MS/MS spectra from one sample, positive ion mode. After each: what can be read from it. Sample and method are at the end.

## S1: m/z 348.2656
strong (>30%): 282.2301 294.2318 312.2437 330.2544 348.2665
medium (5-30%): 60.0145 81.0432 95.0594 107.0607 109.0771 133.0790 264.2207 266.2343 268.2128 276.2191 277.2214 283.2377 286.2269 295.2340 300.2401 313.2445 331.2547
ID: Ion formula probably C20H34N3O2+. Retention time: 3.4 min.
Peak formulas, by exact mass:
  348.2665 = precursor
  330.2544 = C20H32N3O+ loss of H2O
  312.2437 = C20H30N3+ loss of 2 H2O
  294.2318 = C17H30N2O2+•
  286.2269 = C18H28N3+ loss of C2H6O2
  283.2377 = C16H31N2O2+ loss of C4H3N
  276.2191 = C17H28N2O+•
  264.2207 = C16H28N2O+•
  107.0607 = C6H7N2+
  95.0594 = C5H7N2+

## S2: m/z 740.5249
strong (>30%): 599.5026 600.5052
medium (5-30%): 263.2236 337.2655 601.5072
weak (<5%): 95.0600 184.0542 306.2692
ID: Fragments are those of a phosphatidylethanolamine. Mass fits PE 36:4, C41H74NO8P, as [M+H]+. Sum composition; the individual chains are not resolved. Retention time: 5.3 min.
Peak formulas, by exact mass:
  599.5026 = C39H67O4+
  263.2236 = C17H29NO+•

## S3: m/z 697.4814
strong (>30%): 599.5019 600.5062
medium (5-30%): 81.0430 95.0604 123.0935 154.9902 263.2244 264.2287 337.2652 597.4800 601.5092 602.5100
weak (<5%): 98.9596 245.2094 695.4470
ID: C39H70O8P+; most likely C39H69O8P as [M+H]+. No structure assigned. Likely class: Glycerophospholipids. Retention time: 5.5 min.
Peak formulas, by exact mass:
  599.5019 = C39H67O4+ loss of H3PO4
  154.9902 = C6H4O3P+

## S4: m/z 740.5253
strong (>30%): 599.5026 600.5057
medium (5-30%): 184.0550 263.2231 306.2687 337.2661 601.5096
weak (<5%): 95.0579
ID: PE 36:4, C41H74NO8P, [M+H]+; phosphatidylethanolamine by its class-specific fragments. Retention time: 5.8 min.
Peak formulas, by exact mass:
  599.5026 = C39H67O4+
  263.2231 = C14H31O4+

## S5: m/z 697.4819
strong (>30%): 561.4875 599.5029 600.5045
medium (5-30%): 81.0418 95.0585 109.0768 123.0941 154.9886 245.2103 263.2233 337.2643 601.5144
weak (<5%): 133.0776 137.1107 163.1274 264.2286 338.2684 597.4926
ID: C39H70O8P+; most likely C39H69O8P as [M+H]+. No structure assigned. Likely class: Glycerophospholipids. Retention time: 6.1 min.
Peak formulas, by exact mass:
  599.5029 = C39H67O4+ loss of H3PO4
  561.4875 = C36H65O4+
  245.2103 = C14H29O3+
  154.9886 = C6H4O3P+

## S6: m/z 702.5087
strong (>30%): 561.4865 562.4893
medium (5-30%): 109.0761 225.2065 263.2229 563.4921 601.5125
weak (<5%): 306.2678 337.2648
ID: Level 3: PE 33:2 | C38H72NO8P | [M+H]+. Retention time: 6.2 min.
Peak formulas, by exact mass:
  561.4865 = C36H65O4+
  263.2229 = C14H31O4+

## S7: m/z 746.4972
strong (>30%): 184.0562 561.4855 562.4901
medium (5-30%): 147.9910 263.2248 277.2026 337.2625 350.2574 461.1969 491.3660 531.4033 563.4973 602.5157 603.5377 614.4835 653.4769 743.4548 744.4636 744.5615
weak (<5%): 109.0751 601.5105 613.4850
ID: [M+H]+ of PS 33:2, C39H72NO10P (rule-based lipid annotation). Retention time: 6.5 min.
Peak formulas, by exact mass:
  653.4769 = C34H70O9P+ loss of C5H3NO
  602.5157 = C38H68NO4+
  561.4855 = C36H65O4+
  531.4033 = C33H55O5+
  491.3660 = C30H52O3P+

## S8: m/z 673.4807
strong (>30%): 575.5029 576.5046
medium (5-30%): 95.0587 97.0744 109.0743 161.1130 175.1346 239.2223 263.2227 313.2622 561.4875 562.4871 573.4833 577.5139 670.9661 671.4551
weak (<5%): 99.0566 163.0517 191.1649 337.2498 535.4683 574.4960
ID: C37H70O8P+; most likely C37H69O8P as [M+H]+. No structure assigned. Likely class: Glycerophospholipids. Retention time: 6.5 min.
Peak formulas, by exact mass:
  575.5029 = C37H67O4+ loss of H3PO4
  561.4875 = C36H65O4+
  337.2498 = C17H38O4P+
  263.2227 = C14H31O4+
  191.1649 = C10H23O3+
  163.0517 = C6H12O3P+

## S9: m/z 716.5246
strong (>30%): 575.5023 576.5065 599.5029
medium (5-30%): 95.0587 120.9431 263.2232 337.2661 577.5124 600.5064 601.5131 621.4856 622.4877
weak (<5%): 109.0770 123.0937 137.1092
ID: PE 34:2, C39H74NO8P, [M+H]+; phosphatidylethanolamine by its class-specific fragments. Retention time: 6.7 min.
Peak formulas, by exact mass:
  621.4856 = C34H70O7P+ loss of C5H5NO
  575.5023 = C37H67O4+
  263.2232 = C17H29NO+•

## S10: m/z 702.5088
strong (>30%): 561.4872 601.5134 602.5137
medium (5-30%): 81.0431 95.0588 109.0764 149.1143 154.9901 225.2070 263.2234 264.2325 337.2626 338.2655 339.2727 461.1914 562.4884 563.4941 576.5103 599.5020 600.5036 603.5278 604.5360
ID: Level 3: PE 33:2 | C38H72NO8P | [M+H]+. Retention time: 6.7 min.
Peak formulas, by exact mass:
  602.5137 = C38H68NO4+ loss of H5O4P
  561.4872 = C36H65O4+
  337.2626 = C20H35NO3+•
  264.2325 = C17H30NO+
  263.2234 = C17H29NO+•
  154.9901 = C6H4O3P+

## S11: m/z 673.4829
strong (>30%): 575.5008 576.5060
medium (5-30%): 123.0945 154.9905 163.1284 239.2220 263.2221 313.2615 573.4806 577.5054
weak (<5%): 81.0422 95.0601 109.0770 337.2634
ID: C37H70O8P+; most likely C37H69O8P as [M+H]+. No structure assigned. Retention time: 7.4 min.
Peak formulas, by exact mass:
  575.5008 = C37H67O4+ loss of H3PO4
  263.2221 = C14H31O4+

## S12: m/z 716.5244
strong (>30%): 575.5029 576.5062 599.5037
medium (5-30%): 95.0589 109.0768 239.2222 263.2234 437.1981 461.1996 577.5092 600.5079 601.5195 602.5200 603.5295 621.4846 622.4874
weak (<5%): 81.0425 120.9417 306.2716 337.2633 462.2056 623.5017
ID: [M+H]+ of PE 34:2, C39H74NO8P (rule-based lipid annotation). Retention time: 7.4 min.
Peak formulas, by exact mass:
  623.5017 = C34H72O7P+ loss of C5H3NO
  621.4846 = C34H70O7P+ loss of C5H5NO
  575.5029 = C37H67O4+
  263.2234 = C17H29NO+•

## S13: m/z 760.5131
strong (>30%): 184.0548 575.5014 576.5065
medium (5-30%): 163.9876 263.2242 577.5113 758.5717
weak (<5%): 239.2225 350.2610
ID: Level 3: PS 34:2 | C40H74NO10P | [M+H]+. Retention time: 9.2 min.
Peak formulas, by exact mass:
  575.5014 = C37H67O4+

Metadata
Sample origin: Battarrea phalloides
Mass spectrometer: impact HD
Setting: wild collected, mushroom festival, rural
Material: mushroom fruiting body tissue
Extract: methanol
Study: Mount Pisgah Mushrooms 2019 Samples
Tags: Mushrooms, Mount Pisgah
Accession: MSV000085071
